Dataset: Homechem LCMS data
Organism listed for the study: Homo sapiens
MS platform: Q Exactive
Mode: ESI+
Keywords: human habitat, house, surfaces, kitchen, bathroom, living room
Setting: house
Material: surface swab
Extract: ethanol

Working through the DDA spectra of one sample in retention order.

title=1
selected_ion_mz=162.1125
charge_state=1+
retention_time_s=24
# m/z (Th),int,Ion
84.044,15,C4H6NO+
84.960,7,
85.029,9,C4H5O2+
88.076,18,C4H10NO+
97.028,8,
98.060,10,C5H8NO+
102.055,11,C4H8NO2+
102.091,12,C5H12NO+
103.039,19,C4H7O3+
116.071,9,C5H10NO2+
116.107,48,C6H14NO+
120.081,19,
144.065,12,
162.113,100,C7H16NO3+ (precursor)
//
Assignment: Composition C7H16NO3+; not identified further.

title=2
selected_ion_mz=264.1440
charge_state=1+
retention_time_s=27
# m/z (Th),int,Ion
86.096,22,C5H12N+
87.031,6,
87.044,7,C4H7O2+
88.039,8,C3H6NO2+
98.097,5,C6H12N+
128.107,5,C7H14NO+
131.058,17,
132.102,7,C6H14NO2+
182.118,13,C10H16NO2+
200.128,100,C10H18NO3+
218.139,19,C10H20NO4+
228.123,26,C11H18NO4+
246.095,6,
246.133,52,C11H20NO5+
//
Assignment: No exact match. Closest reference: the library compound, CC(C)CC(NC(C=O)C(O)C(O)C(O)CO)C(=O)O ([M+H]+ 294.1547), shifted by -30.0106 (-CH2O). Likely C11H21NO6, observed as [M+H]+. The formula is firmer than the structure.

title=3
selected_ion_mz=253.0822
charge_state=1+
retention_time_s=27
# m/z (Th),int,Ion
120.081,3,
121.040,17,C6H5N2O+
139.050,3,
217.061,13,C11H9N2O3+
235.071,100,C11H11N2O4+
253.082,18,C11H13N2O5+ (precursor)
//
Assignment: Likely formula C11H12N2O5 ([M+H]+, ion C11H13N2O5+). Class: Pyridines and derivatives.
Possible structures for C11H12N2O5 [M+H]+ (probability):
O=C(O)CCCC(=O)Nc1ncccc1C(=O)O (in silico) (0.15)
none of these (0.85)

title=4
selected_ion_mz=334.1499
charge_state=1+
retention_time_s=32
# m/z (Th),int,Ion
85.028,7,C4H5O2+
86.097,16,
87.044,9,C4H7O2+
88.075,6,
102.034,6,
104.107,6,
132.056,6,
132.067,7,
137.060,100,C8H9O2+
187.144,15,
203.237,6,
298.204,6,
310.266,6,
316.175,8,
//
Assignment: Likely formula C14H20O8 ([M+NH4]+, ion C14H24NO8+).
Possible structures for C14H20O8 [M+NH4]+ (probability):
vanilloloside, COc1cc(CO)ccc1OC1OC(CO)C(O)C(O)C1O (0.30)
none of these (0.70)

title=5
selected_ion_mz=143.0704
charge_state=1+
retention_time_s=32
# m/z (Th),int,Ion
79.054,15,C6H7+
81.070,11,C6H9+
83.049,19,C5H7O+
85.065,9,C5H9O+
97.028,8,C5H5O2+
97.065,100,C6H9O+
99.008,27,C4H3O3+
99.044,37,C5H7O2+
107.086,9,
113.060,8,C6H9O2+
120.024,13,
125.060,47,C7H9O2+
125.079,13,
143.070,66,C7H11O3+ (precursor)
//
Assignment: Composition C7H11O3+; not identified further.

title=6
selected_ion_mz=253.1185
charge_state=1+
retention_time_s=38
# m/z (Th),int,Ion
97.065,11,C6H9O+
121.040,37,C6H5N2O+
139.050,4,C6H7N2O2+
159.055,5,C9H7N2O+
175.087,4,
217.097,5,C12H13N2O2+
235.108,100,C12H15N2O3+
253.118,44,C12H17N2O4+ (precursor)
//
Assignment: Likely formula C12H16N2O4 ([M+H]+, ion C12H17N2O4+).

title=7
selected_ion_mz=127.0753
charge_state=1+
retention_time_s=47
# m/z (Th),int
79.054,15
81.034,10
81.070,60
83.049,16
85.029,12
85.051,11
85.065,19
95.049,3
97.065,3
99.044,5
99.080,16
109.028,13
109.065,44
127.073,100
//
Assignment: Unassigned.

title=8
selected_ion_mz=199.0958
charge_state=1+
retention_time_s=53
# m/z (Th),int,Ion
93.070,3,
95.049,44,C6H7O+
109.065,8,
111.080,3,
123.044,14,C7H7O2+
125.023,3,C6H5O3+
135.080,3,
139.075,4,
140.047,100,C7H8O3+•
153.091,9,C9H13O2+
155.070,17,C8H11O3+
181.049,6,
181.086,3,C10H13O3+
199.095,6,C10H15O4+ (precursor)
//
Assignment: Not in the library, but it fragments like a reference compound (COc1cc(O)c(C(C)=O)cc1OC) offset by +2.0157 = +H2. Formula C10H14O4, [M+H]+. Treat the relationship as a lead only.

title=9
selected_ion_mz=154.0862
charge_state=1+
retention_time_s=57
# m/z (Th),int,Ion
87.044,23,C4H7O2+
94.065,65,C6H8N+
96.044,3,
112.076,100,C6H10NO+
126.091,10,C7H12NO+
136.075,8,C8H10NO+
154.086,58,C8H12NO2+ (precursor)
//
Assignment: Composition C8H12NO2+; not identified further.

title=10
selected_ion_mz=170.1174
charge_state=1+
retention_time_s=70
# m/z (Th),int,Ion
79.054,9,C6H7+
81.070,6,C6H9+
91.054,5,C7H7+
93.070,51,C7H9+
98.060,11,
107.086,25,C8H11+
109.101,9,
124.076,6,
124.112,12,
134.096,7,C9H12N+
135.080,31,C9H11O+
152.107,100,C9H14NO+
153.091,9,C9H13O2+
170.118,80,C9H16NO2+ (precursor)
//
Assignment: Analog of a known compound (NCC1(CC(=O)O)CC2CCC2C1); mass difference -14.0157, -CH2. Likely C9H15NO2, observed as [M+H]+. The link is tentative.

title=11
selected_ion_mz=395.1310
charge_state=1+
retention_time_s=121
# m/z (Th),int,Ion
185.042,7,C6H10NaO5+
219.895,1,
232.071,28,C11H13NaO4+•
233.079,12,C11H14NaO4+
364.112,4,C16H21NaO8+•
395.131,100,C17H24NaO9+ (precursor)
//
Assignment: [M+Na]+ of C17H24O9: Syringin, COc1cc(C=CCO)cc(OC)c1OC1OC(CO)C(O)C(O)C1O, or an isomer much like it. Class: Organooxygen compounds.
Possible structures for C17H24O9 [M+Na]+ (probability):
Syringin, COc1cc(C=CCO)cc(OC)c1OC1OC(CO)C(O)C(O)C1O (0.91)
none of these (0.09)

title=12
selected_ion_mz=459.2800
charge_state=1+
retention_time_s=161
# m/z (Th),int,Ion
87.044,8,C4H7O2+
89.060,100,C4H9O2+ from *CCOCCO
133.086,47,C6H13O3+ from *CCOCCOCCO
177.112,12,C8H17O4+ from *CCOCCOCCOCCO
459.275,3,C20H43O11+ (precursor)
//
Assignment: C20H42O11, seen as [M+H]+; assigned to decaethylene glycol, OCCOCCOCCOCCOCCOCCOCCOCCOCCOCCO. Class: Organooxygen compounds.
Possible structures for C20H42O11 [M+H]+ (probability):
decaethylene glycol, OCCOCCOCCOCCOCCOCCOCCOCCOCCOCCO (0.92)
none of these (0.08)

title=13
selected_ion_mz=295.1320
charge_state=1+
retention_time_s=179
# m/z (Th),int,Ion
103.054,10,C8H7+
121.040,9,
121.065,13,C8H9O+
131.049,25,C9H7O+
133.065,55,C9H9O+
135.080,25,C9H11O+
137.060,12,C8H9O2+
139.050,52,
145.065,16,C10H9O+
151.075,22,C9H11O2+
163.075,100,C10H11O2+
211.075,19,C14H11O2+
263.107,10,C18H15O2+
295.132,9,C19H19O3+ (precursor)
//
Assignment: Composition C19H19O3+; not identified further.

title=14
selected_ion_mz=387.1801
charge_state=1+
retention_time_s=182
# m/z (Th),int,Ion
107.049,13,C7H7O+
131.049,19,C9H7O+
133.065,15,C9H9O+
137.060,10,C8H9O2+
151.075,18,C9H11O2+
161.060,28,C10H9O2+
163.075,52,C10H11O2+
167.070,100,C9H11O3+
181.086,25,C10H13O3+
192.039,33,
193.086,68,C11H13O3+
323.128,17,C20H19O4+
355.154,29,C21H23O5+
387.180,18,C22H27O6+ (precursor)
//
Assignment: Composition C22H27O6+; not identified further.

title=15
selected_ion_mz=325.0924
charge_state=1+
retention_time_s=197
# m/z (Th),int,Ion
81.034,33,C5H5O+
95.049,6,C6H7O+
97.065,5,C6H9O+
99.044,9,C5H7O2+
109.028,14,C6H5O2+
111.080,5,C7H11O+
123.080,4,C8H11O+
140.047,7,
151.075,4,C9H11O2+
155.070,5,C8H11O3+
171.065,5,C8H11O4+
181.049,100,C9H9O4+
289.143,4,
325.093,22,C15H17O8+ (precursor)
//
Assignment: Composition C15H17O8+; not identified further.
Possible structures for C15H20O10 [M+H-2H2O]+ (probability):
COc1cc(C(=O)OCC2OC(O)C(O)C(O)C2O)cc(OC)c1O (0.16)
none of these (0.84)

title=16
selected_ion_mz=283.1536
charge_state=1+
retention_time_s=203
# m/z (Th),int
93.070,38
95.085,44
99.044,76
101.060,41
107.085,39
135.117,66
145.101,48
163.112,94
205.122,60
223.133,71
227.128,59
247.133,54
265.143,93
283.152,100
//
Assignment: No confident match or formula.

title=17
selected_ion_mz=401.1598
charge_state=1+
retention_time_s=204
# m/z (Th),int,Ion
123.044,26,C7H7O2+
159.080,26,C11H11O+
167.070,48,C9H11O3+
183.065,53,C9H11O4+
187.075,37,C12H11O2+
203.070,27,C12H11O3+
216.078,25,C13H12O3+•
217.086,75,C13H13O3+
218.094,51,C13H14O3+•
219.101,65,C13H15O3+
231.102,100,C14H15O3+
315.086,26,C17H15O6+
383.149,31,C22H23O6+
401.159,61,C22H25O7+ (precursor)
//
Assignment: Composition C22H25O7+; not identified further.
Possible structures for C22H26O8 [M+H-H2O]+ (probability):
COc1cc2c(c(OC)c1O)C1c3c(cc(OC)c(O)c3OC)OCC(C2)C1CO (0.07)
syringaresinol, COc1cc(C2OCC3C(c4cc(OC)c(O)c(OC)c4)OCC23)cc(OC)c1O (0.05)
none of these (0.88)

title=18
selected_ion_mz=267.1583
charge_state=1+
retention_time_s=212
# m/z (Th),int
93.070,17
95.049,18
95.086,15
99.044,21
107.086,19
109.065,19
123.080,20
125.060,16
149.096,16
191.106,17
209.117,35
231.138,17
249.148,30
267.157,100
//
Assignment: No confident match or formula.

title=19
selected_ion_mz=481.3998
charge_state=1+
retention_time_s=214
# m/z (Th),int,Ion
81.070,8,C6H9+
84.081,8,C5H10N+
93.070,1,
95.049,1,
95.086,2,C7H11+
123.080,1,
123.117,14,C9H15+
135.080,1,
137.060,6,C8H9O2+
140.143,47,C9H18N+
342.264,13,C19H36NO4+
463.228,2,
481.399,100,C28H53N2O4+ (precursor)
//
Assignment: Likely formula C28H52N2O4 ([M+H]+, ion C28H53N2O4+). Class: Fatty Acyls.
Possible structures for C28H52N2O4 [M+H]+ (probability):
Bis(2,2,6,6-tetramethyl-4-piperidyl)sebacate, CC1(C)CC(OC(=O)CCCCCCCCC(=O)OC2CC(C)(C)NC(C)(C)C2)CC(C)(C)N1 (0.16)
CC1(C)CC(OC(=O)C(CCCCCCCC(=O)O)C2CC(C)(C)NC(C)(C)C2)CC(C)(C)N1 (0.04)
bis(2,2,4,6-tetramethylpiperidin-4-yl) decanedioate, CC1CC(C)(OC(=O)CCCCCCCCC(=O)OC2(C)CC(C)NC(C)(C)C2)CC(C)(C)N1 (0.03)
bis(2,2,6,6-tetramethylpiperidin-3-yl) decanedioate, CC1(C)CCC(OC(=O)CCCCCCCCC(=O)OC2CCC(C)(C)NC2(C)C)C(C)(C)N1 (0.03)
none of these (0.74)

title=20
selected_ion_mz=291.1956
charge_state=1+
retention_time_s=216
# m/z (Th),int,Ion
99.044,56,C5H7O2+
105.070,26,C8H9+
109.101,38,C8H13+
119.085,33,C9H11+
133.101,34,C10H13+
135.080,41,C9H11O+
137.096,34,C9H13O+
145.101,30,
147.117,100,C11H15+
163.112,30,C11H15O+
205.122,19,
215.143,19,C15H19O+
273.185,32,C18H25O2+
291.195,38,C18H27O3+ (precursor)
//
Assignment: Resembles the [M+H-H2O]+ spectrum of 7-methylidene-10-oxo-4-propan-2-ylundec-5-enoic acid (C=C(C=CC(CCC(=O)O)C(C)C)CCC(C)=O, m/z 235.1693); the precursor differs by +C3H4O. That gives C18H27O3+. The link is tentative.

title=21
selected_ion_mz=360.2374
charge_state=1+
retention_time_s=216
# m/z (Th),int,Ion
83.049,35,C5H7O+
93.070,28,C7H9+
95.086,27,C7H11+
99.044,44,C5H7O2+
101.060,25,C5H9O2+
107.085,66,C8H11+
109.065,39,C7H9O+
123.080,33,C8H11O+
125.096,69,C8H13O+
127.075,33,C7H11O2+
143.107,69,C8H15O2+
243.159,100,C13H23O4+
254.090,25,
328.127,36,
//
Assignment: Likely formula C18H30O6 ([M+NH4]+, ion C18H34NO6+).

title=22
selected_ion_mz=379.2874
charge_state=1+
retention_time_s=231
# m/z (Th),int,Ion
93.070,22,C7H9+
95.085,20,C7H11+
99.044,33,C5H7O2+
107.085,28,C8H11+
109.065,19,C7H9O+
109.101,18,C8H13+
121.101,19,C9H13+
123.081,20,C8H11O+
125.096,100,C8H13O+
127.112,22,C8H15O+
133.101,26,C10H13+
147.117,25,C11H15+
173.132,20,C13H17+
263.125,17,
//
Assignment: Ion C20H43O4S+; neutral C20H42O4S, RDBE 0; structure open.

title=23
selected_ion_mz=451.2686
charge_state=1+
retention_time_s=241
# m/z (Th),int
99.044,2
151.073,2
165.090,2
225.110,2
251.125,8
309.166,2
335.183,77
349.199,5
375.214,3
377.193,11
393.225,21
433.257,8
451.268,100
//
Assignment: No confident match or formula.

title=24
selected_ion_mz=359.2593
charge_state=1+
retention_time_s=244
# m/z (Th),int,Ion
93.070,60,C7H9+
95.085,56,C7H11+
107.085,91,C8H11+
109.101,67,C8H13+
119.085,54,C9H11+
121.101,55,C9H13+
123.080,65,C8H11O+
125.096,100,C8H13O+
133.101,65,C10H13+
145.101,49,C11H13+
147.117,68,C11H15+
149.096,59,C10H13O+
189.127,55,C13H17O+
359.259,61,C23H35O3+ (precursor)
//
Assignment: Tentative composition C23H35O3+.

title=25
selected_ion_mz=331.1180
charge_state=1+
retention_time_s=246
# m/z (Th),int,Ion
137.060,8,C8H9O2+
165.070,7,C13H9+
181.064,6,C13H9O+
183.080,14,C13H11O+
210.068,6,C14H10O2+•
211.075,16,C14H11O2+
225.091,6,C15H13O2+
228.078,6,C14H12O3+•
238.063,8,C15H10O3+•
256.073,7,C15H12O4+•
271.096,10,C16H15O4+
273.146,5,
288.099,6,C16H16O5+•
331.118,100,C18H19O6+ (precursor)
//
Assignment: Tentative composition C18H19O6+.

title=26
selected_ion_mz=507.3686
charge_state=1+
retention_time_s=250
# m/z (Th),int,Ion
81.070,94,C6H9+
93.070,97,C7H9+
95.086,85,C7H11+
105.070,70,C8H9+
107.086,92,C8H11+
119.086,77,C9H11+
121.101,69,C9H13+
125.096,64,C8H13O+
133.101,69,C10H13+
147.117,92,C11H15+
251.126,81,
277.217,100,C18H29O2+
471.347,63,C30H47O4+
489.358,73,C30H49O5+
//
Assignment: Composition C30H51O6+; not identified further.

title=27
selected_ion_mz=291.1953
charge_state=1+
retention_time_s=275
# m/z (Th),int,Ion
79.054,20,C6H7+
81.070,32,C6H9+
93.070,23,C7H9+
107.086,26,C8H11+
109.065,19,C7H9O+
117.070,19,C9H9+
119.086,45,C9H11+
131.086,22,C10H11+
135.080,27,C9H11O+
145.101,32,C11H13+
147.081,37,C10H11O+
163.112,20,C11H15O+
273.185,57,C18H25O2+
291.195,100,C18H27O3+ (precursor)
//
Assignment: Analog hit: FA 18:2;O3 | [M+H-2H2O]+ | delta -2.0157 | -H2. That gives C18H27O3+. The link is tentative.

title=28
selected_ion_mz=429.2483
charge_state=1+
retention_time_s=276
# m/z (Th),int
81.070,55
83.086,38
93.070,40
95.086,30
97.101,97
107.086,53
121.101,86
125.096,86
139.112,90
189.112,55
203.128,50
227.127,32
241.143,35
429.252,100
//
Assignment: Unassigned.

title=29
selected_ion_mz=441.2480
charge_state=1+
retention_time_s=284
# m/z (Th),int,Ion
81.070,42,C6H9+
83.086,27,C6H11+
91.054,28,C7H7+
93.070,31,C7H9+
97.101,56,C7H13+
105.070,34,C8H9+
107.085,63,C8H11+
109.101,74,C8H13+
125.096,70,C8H13O+
133.101,100,C10H13+
151.112,54,C10H15O+
189.112,31,C9H17O4+
253.144,47,C14H21O4+
441.247,58,C23H37O8+ (precursor)
//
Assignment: Tentative composition C23H37O8+. May be an in-source fragment.

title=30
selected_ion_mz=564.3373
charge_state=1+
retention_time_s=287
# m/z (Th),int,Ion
81.070,20,C6H9+
83.086,21,C6H11+
97.101,58,C7H13+
107.085,25,C8H11+
125.096,100,C8H13O+
143.071,40,C7H11O3+
189.112,68,C9H17O4+
227.128,96,C12H19O4+
245.138,59,C12H21O5+
359.207,24,C18H31O7+
369.229,25,
387.239,21,C20H35O7+
415.234,29,C21H35O8+
511.291,25,C27H43O9+
//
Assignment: Likely formula C27H46O11 ([M+NH4]+, ion C27H50NO11+).
